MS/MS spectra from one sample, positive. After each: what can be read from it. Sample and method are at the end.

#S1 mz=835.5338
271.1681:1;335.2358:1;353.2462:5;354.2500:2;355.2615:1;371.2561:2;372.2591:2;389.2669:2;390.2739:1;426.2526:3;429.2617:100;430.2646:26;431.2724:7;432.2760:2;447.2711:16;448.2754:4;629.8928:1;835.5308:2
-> Ion formula C48H76NaO10+; adduct and structure open. Class: Steroids and steroid derivatives. Retention 397 s.

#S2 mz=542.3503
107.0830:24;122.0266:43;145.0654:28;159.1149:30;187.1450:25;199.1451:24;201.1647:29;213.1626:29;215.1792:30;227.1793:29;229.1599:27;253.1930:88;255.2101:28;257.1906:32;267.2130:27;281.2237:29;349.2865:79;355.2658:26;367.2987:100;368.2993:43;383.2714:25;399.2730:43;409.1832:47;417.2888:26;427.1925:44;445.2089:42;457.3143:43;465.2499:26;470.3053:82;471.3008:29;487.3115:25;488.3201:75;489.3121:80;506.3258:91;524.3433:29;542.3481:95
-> Likely formula C29H51NO6S ([M+H]+, ion C29H52NO6S+). Retention 374 s.
Fragment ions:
  122.0266 = C3H8NO2S+
  213.1626 = C16H21+
  215.1792 = C16H23+
  227.1793 = C17H23+
  229.1599 = C13H25OS+
  253.1930 = C19H25+
  255.2101 = C19H27+
  267.2130 = C17H31S+
  281.2237 = C21H29+
  349.2865 = C26H37+ loss of C3H15NO6S
  355.2658 = C21H39O2S+ loss of C8H13NO4
  470.3053 = C29H44NO2S+ loss of H8O4
  471.3008 = C25H45NO5S+•
  487.3115 = C29H45NO3S+•
  488.3201 = C29H46NO3S+ loss of 3 H2O
  506.3258 = C29H48NO4S+ loss of 2 H2O
  542.3481 = C29H52NO6S+ (precursor)

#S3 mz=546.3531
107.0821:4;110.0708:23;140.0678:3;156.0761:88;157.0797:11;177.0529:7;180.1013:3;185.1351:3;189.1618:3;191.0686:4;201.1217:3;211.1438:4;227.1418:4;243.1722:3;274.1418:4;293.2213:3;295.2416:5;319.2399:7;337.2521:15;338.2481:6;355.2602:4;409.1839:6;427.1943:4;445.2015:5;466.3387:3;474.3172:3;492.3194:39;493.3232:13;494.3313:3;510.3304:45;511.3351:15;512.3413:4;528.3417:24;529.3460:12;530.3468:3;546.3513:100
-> Tentative: His-CA (C30H47N3O6, [M+H]+), CC(CCC(=O)NC(Cc1c[nH]cn1)C(=O)O)C1CCC2C3C(O)CC4CC(O)CCC4(C)C3CC(O)C12C, or a close isomer. Retention 337 s.
Fragment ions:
  107.0821 = C3H11N2O2+
  110.0708 = C5H8N3+
  156.0761 = C6H10N3O2+
  227.1418 = C16H19O+
  243.1722 = C17H23O+
  319.2399 = C24H31+
  337.2521 = C24H33O+
  474.3172 = C28H44NO5+ loss of C2H4N2O
  492.3194 = C30H42N3O3+ loss of 3 H2O
  510.3304 = C30H44N3O4+ loss of 2 H2O
  528.3417 = C30H46N3O5+ loss of H2O
  546.3513 = C30H48N3O6+ (precursor)

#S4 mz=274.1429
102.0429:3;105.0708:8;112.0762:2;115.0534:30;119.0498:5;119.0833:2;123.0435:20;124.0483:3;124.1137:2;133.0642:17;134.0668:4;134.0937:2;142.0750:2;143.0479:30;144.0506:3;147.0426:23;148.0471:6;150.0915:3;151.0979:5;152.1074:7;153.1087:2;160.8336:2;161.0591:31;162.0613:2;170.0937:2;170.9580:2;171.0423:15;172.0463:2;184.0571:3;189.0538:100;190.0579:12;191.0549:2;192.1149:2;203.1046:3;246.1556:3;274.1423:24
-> Ion formula C16H20NO3+; adduct and structure open. Retention 337 s.
Fragment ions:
  115.0534 = C9H7+ loss of C7H13NO3
  119.0498 = C8H7O+ loss of C8H13NO2
  123.0435 = C7H7O2+ loss of C9H13NO
  133.0642 = C9H9O+ loss of C7H11NO2
  143.0479 = C10H7O+ loss of C6H13NO2
  147.0426 = C9H7O2+ loss of C7H13NO
  152.1074 = C9H14NO+ loss of C7H6O2
  161.0591 = C10H9O2+ loss of C6H11NO
  171.0423 = C11H7O2+ loss of C5H13NO
  189.0538 = C11H9O3+ loss of C5H11N
  274.1423 = C16H20NO3+ (precursor)

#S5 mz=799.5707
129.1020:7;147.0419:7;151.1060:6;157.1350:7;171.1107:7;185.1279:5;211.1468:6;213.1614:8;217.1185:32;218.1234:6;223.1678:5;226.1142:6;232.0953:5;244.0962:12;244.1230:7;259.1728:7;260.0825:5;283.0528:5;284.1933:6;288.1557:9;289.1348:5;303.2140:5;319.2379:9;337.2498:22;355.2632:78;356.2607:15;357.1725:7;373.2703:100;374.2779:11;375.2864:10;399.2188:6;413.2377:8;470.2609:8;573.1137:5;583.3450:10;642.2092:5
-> Ion formula C48H79O9+; adduct and structure open. Another ion of the same compound would help confirm this. Retention 336 s.
Fragment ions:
  211.1468 = C16H19+
  213.1614 = C16H21+
  223.1678 = C14H23O2+
  303.2140 = C16H31O5+
  337.2498 = C24H33O+
  355.2632 = C24H35O2+
  373.2703 = C24H37O3+
  374.2779 = C24H38O3+•
  375.2864 = C24H39O3+

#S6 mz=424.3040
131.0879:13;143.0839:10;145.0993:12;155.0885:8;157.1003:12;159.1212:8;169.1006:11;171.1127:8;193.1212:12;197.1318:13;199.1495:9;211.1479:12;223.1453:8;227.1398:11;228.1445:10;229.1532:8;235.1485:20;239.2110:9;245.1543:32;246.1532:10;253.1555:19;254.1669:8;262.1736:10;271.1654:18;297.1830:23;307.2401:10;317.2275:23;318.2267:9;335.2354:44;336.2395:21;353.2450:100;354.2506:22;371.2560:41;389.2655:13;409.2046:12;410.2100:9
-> Likely formula C24H38O5 ([M+NH4]+, ion C24H42NO5+). Retention 404 s.
Fragment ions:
  143.0839 = C11H11+
  157.1003 = C12H13+
  169.1006 = C13H13+
  193.1212 = C12H17O2+
  197.1318 = C15H17+
  211.1479 = C16H19+
  307.2401 = C23H31+ loss of CH11NO5
  318.2267 = C16H32NO5+ loss of C8H10
  335.2354 = C24H31O+ loss of H11NO4
  353.2450 = C24H33O2+ loss of H9NO3
  371.2560 = C24H35O3+ loss of 2 H2O + NH3
  389.2655 = C24H37O4+ loss of H2O + NH3
Ranked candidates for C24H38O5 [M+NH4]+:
  7-Ketodeoxycholic acid, CC(CCC(=O)O)C1CCC2C3C(=O)CC4CC(O)CCC4(C)C3CC(O)C12C (0.38)
  3-alpha-7-beta-12-keto, CC(CCC(=O)O)C1CCC2C3C(O)CC4CC(O)CCC4(C)C3CC(=O)C12C (0.14)
  3beta,7alpha,12alpha-Trihydroxychol-5-en-24-oic Acid, CC(CCC(=O)O)C1CCC2C3C(O)C=C4CC(O)CCC4(C)C3CC(O)C12C (0.04)
  something else (0.44)

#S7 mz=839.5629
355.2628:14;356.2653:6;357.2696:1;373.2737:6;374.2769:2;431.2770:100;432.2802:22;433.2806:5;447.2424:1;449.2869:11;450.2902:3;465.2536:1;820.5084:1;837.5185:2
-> Ion formula C48H80NaO10+; adduct and structure open. Retention 362 s.
Fragment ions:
  355.2628 = C24H35O2+
  373.2737 = C24H37O3+

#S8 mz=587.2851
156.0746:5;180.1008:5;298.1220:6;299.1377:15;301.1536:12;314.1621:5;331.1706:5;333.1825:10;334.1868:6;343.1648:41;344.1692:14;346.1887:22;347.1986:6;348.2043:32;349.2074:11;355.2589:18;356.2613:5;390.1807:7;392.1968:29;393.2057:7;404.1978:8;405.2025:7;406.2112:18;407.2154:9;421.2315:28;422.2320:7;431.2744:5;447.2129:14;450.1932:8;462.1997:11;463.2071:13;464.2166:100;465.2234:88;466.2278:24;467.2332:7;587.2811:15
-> Likely formula C33H38N4O6 ([M+H]+, ion C33H39N4O6+). Class: Tetrapyrroles and derivatives. Retention 370 s.
Fragment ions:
  180.1008 = C10H14NO2+
  298.1220 = C21H16NO+
  299.1377 = C17H19N2O3+
  301.1536 = C17H21N2O3+
  314.1621 = C21H20N3+
  333.1825 = C23H25O2+
  343.1648 = C19H23N2O4+
  346.1887 = C22H24N3O+
  347.1986 = C24H27O2+
  348.2043 = C22H26N3O+
  406.2112 = C24H28N3O3+ loss of C9H11NO3
  407.2154 = C21H31N2O6+ loss of C12H8N2
  421.2315 = C22H33N2O6+ loss of C11H6N2
  447.2129 = C28H31O5+ loss of C5H8N4O
  462.1997 = C26H28N3O5+ loss of C7H11NO
  463.2071 = C28H31O6+ loss of C5H8N4
  587.2811 = C33H39N4O6+ (precursor)
Ranked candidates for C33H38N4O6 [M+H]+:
  C=CC1=C(C)C(Cc2[nH]c(C=c3[nH]c(=CC4=NC(=O)C(C)C4=CC)c(C)c3CCC(=O)O)c(CCC(=O)O)c2C)NC1=O (0.22)
  something else (0.78)

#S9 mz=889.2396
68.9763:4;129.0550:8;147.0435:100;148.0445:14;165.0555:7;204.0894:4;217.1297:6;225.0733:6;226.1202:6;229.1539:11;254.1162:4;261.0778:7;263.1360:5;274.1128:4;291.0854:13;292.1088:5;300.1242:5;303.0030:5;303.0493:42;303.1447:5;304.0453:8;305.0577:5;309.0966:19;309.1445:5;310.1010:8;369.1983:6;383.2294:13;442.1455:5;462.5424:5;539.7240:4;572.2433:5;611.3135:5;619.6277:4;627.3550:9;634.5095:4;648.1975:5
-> Ion formula C41H45O22+; adduct and structure open. Class: Flavonoids. Retention 315 s.
Fragment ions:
  129.0550 = C6H9O3+
  147.0435 = C9H7O2+
  225.0733 = C11H13O5+
  291.0854 = C15H15O6+
  303.0493 = C15H11O7+
  303.1447 = C14H23O7+
  309.0966 = C15H17O7+

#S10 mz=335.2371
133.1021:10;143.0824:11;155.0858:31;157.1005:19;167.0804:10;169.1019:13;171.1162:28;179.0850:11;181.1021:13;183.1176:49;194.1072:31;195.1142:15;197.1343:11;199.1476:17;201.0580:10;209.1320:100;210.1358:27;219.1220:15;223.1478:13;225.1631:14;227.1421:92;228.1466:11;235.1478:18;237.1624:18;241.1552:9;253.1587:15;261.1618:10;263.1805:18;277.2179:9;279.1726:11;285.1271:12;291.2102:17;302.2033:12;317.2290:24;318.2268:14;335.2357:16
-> Ion formula C24H31O+; adduct and structure open. Retention 397 s.
Fragment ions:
  155.0858 = C12H11+ loss of C12H20O
  157.1005 = C12H13+ loss of C12H18O
  171.1162 = C13H15+ loss of C11H16O
  179.0850 = C14H11+ loss of C10H20O
  194.1072 = C15H14+•
  199.1476 = C15H19+ loss of C9H12O
  209.1320 = C16H17+ loss of C8H14O
  223.1478 = C17H19+ loss of C7H12O
  225.1631 = C17H21+ loss of C7H10O
  227.1421 = C16H19O+ loss of C8H12
  235.1478 = C18H19+ loss of C6H12O
  237.1624 = C18H21+ loss of C6H10O
  253.1587 = C18H21O+ loss of C6H10
  261.1618 = C20H21+ loss of C4H10O
  279.1726 = C20H23O+ loss of C4H8
  291.2102 = C22H27+ loss of C2H4O
  302.2033 = C23H26+•
  335.2357 = C24H31O+ (precursor)

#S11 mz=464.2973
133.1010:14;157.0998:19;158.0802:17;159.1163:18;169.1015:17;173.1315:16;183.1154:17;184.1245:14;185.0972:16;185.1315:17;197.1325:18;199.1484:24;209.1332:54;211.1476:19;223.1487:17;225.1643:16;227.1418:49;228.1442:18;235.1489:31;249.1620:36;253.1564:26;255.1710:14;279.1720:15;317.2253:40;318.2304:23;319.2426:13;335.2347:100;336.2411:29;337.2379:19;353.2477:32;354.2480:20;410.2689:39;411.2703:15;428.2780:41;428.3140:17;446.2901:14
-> Likely formula C26H41NO6 ([M+H]+, ion C26H42NO6+). Retention 353 s.
Fragment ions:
  133.1010 = C10H13+
  157.0998 = C12H13+
  158.0802 = C7H12NO3+
  159.1163 = C12H15+
  169.1015 = C13H13+
  173.1315 = C13H17+
  183.1154 = C14H15+
  184.1245 = C14H16+•
  185.1315 = C14H17+
  197.1325 = C15H17+
  199.1484 = C15H19+
  211.1476 = C16H19+
  223.1487 = C17H19+
  225.1643 = C17H21+
  227.1418 = C16H19O+
  235.1489 = C18H19+
  249.1620 = C19H21+
  253.1564 = C18H21O+
  317.2253 = C24H29+ loss of C2H13NO6
  319.2426 = C24H31+ loss of C2H11NO6
  335.2347 = C24H31O+ loss of C2H11NO5
  336.2411 = C24H32O+•
  353.2477 = C24H33O2+ loss of C2H9NO4
  410.2689 = C26H36NO3+ loss of 3 H2O
  428.2780 = C26H38NO4+ loss of 2 H2O
  446.2901 = C26H40NO5+ loss of H2O
Ranked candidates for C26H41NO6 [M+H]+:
  7-oxo-glycodeoxycholate, CC(CCC(=O)NCC(=O)O)C1CCC2C3C(=O)CC4CC(O)CCC4(C)C3CC(O)C12C (0.49)
  something else (0.51)

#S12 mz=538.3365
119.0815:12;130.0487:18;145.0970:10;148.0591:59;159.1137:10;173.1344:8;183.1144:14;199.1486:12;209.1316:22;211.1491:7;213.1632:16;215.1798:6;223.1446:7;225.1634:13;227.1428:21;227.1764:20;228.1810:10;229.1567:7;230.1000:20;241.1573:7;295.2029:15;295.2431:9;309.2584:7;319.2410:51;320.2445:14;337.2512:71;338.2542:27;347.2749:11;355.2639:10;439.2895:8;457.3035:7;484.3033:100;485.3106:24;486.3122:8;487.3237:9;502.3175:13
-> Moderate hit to Glu-CA, CC(CCC(=O)NC(CCC(=O)O)C(=O)O)C1CCC2C3C(O)CC4CC(O)CCC4(C)C3CC(O)C12C; C29H47NO8 as [M+H]+. The formula is firmer than the structure. Retention 378 s.
Fragment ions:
  130.0487 = C5H8NO3+
  148.0591 = C5H10NO4+
  199.1486 = C15H19+
  209.1316 = C16H17+
  213.1632 = C16H21+
  225.1634 = C17H21+
  227.1428 = C16H19O+
  229.1567 = C16H21O+
  230.1000 = C10H16NO5+
  241.1573 = C17H21O+
  295.2029 = C21H27O+
  309.2584 = C23H33+
  355.2639 = C24H35O2+ loss of C5H13NO6
  484.3033 = C29H42NO5+ loss of 3 H2O
  485.3106 = C26H45O8+ loss of C3H3N
  502.3175 = C29H44NO6+ loss of 2 H2O

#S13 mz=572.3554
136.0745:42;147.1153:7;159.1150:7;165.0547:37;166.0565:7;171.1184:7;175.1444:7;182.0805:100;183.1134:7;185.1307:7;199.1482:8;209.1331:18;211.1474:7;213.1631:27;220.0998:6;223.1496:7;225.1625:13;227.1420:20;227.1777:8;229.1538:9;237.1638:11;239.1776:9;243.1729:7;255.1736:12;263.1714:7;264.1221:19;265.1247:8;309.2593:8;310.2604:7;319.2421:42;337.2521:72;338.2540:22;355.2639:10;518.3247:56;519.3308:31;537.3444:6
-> [M+H]+ of Tyr-CA (C33H49NO7); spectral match. CC(CCC(=O)NC(Cc1ccc(O)cc1)C(=O)O)C1CCC2C3C(O)CC4CC(O)CCC4(C)C3CC(O)C12C. Retention 356 s.
Fragment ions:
  136.0745 = C8H10NO+ tyrosine immonium
  147.1153 = C11H15+
  159.1150 = C12H15+
  165.0547 = C9H9O3+ (piece *C(Cc1ccc(O)cc1)C(=O)O)
  182.0805 = C9H12NO3+ (piece *NC(Cc1ccc(O)cc1)C(=O)O)
  185.1307 = C14H17+
  199.1482 = C15H19+
  209.1331 = C16H17+
  211.1474 = C16H19+
  213.1631 = C16H21+
  225.1625 = C17H21+
  227.1420 = C16H19O+
  227.1777 = C17H23+
  237.1638 = C18H21+
  243.1729 = C17H23O+
  255.1736 = C18H23O+
  264.1221 = C14H18NO4+ (piece *C(C)CCC(=O)NC(Cc1ccc(O)cc1)C(=O)O)
  319.2421 = C24H31+
  337.2521 = C24H33O+
  355.2639 = C24H35O2+
  518.3247 = C33H44NO4+ loss of 3 H2O
  519.3308 = C30H47O7+ loss of C3H3N

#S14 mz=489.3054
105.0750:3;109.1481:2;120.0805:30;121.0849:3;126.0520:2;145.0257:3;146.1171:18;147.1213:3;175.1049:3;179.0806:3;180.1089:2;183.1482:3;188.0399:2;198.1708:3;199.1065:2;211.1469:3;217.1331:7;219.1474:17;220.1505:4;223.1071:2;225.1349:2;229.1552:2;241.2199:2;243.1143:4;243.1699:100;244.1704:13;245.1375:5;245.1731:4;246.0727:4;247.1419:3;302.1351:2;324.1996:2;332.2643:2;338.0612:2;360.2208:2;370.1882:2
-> Ion formula C26H41N4O5+; adduct and structure open. Retention 315 s.
Fragment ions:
  120.0805 = C8H10N+
  146.1171 = C7H16NO2+
  217.1331 = C13H17N2O+
  219.1474 = C13H19N2O+
  243.1699 = C12H23N2O3+

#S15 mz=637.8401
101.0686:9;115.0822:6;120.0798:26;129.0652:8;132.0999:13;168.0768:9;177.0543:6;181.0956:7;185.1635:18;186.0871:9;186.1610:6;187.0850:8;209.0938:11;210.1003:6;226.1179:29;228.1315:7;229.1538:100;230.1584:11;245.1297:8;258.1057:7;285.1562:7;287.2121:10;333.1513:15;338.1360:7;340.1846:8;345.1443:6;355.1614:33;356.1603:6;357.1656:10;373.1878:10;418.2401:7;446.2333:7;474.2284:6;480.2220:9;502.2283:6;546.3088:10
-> Not annotated. Retention 320 s.

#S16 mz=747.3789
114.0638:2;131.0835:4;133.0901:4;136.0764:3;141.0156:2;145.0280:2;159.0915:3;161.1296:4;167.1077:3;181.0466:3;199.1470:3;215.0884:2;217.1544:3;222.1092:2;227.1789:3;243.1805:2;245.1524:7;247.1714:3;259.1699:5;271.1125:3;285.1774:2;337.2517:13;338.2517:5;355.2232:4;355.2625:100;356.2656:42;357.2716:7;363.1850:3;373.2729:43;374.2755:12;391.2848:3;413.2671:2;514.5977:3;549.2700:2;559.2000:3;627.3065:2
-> Ion formula C36H59O16+; adduct and structure open. Retention 360 s.
Fragment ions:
  245.1524 = C16H21O2+
  259.1699 = C17H23O2+
  337.2517 = C24H33O+
  355.2232 = C23H31O3+
  355.2625 = C24H35O2+
  373.2729 = C24H37O3+

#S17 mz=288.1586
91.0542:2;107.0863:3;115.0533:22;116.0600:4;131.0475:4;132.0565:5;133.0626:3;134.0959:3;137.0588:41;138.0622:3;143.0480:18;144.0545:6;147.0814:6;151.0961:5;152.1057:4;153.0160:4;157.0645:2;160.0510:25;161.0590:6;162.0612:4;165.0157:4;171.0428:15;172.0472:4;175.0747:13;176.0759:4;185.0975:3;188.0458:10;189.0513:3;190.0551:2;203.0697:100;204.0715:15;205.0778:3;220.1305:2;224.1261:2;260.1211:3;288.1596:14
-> Ion formula C17H22NO3+; adduct and structure open. Class: Phenols. Retention 384 s.
Fragment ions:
  115.0533 = C9H7+ loss of C8H15NO3
  131.0475 = C9H7O+ loss of C8H15NO2
  137.0588 = C8H9O2+ loss of C9H13NO
  143.0480 = C10H7O+ loss of C7H15NO2
  152.1057 = C9H14NO+ loss of C8H8O2
  160.0510 = C10H8O2+•
  161.0590 = C10H9O2+ loss of C7H13NO
  171.0428 = C11H7O2+ loss of C6H15NO
  175.0747 = C11H11O2+ loss of C6H11NO
  188.0458 = C11H8O3+•
  203.0697 = C12H11O3+ loss of C5H11N
  288.1596 = C17H22NO3+ (precursor)

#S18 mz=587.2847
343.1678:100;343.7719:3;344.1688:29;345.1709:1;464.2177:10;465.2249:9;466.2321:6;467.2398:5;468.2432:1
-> Likely formula C33H38N4O6 ([M+H]+, ion C33H39N4O6+). Retention 324 s.
Fragment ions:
  343.1678 = C24H23O2+
  466.2321 = C26H32N3O5+ loss of C7H7NO
Ranked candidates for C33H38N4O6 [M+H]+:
  C=CC1=C(C)C(Cc2[nH]c(C=C3N=C(CC4NC(=O)C(C)=C4C=C)C(C)=C3CCC(=O)O)c(CCC(=O)O)c2C)NC1=O (in silico) (0.13)
  something else (0.87)

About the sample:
The study covers: Homo sapiens, Rattus norvegicus
Acquired on: maXis
Preparation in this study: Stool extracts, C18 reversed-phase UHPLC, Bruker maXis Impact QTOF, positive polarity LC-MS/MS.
Material: stool
Method: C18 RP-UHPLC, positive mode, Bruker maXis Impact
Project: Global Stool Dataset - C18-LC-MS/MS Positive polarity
